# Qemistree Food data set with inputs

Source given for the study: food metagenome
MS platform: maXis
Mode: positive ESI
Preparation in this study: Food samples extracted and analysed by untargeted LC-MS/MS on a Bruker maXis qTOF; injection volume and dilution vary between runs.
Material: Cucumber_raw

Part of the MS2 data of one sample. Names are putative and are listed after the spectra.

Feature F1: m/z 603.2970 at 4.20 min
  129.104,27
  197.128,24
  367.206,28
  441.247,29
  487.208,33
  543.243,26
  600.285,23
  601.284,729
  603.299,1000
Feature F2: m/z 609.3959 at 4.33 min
  171.112,109
  183.149,864 "C10H19N2O+"
  184.154,151
  211.145,770 "C11H19N2O2+"
  268.164,204
  284.196,87 "C14H26N3O3+"
  324.231,215
  381.250,1000 "C19H33N4O4+"
  382.253,193
  383.175,107
  466.338,207 "C24H44N5O4+"
  494.334,344 "C25H44N5O5+"
  495.336,142
  609.399,135 "C30H53N6O7+ (precursor)"
Feature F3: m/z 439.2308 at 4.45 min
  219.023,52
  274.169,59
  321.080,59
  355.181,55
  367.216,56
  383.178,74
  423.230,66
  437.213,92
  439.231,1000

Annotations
F1 (603.2970): Not annotated.
F2 (609.3959): C30H53N6O7+; most likely C30H52N6O7 as [M+H]+. No structure assigned.
F3 (439.2308): Unknown.
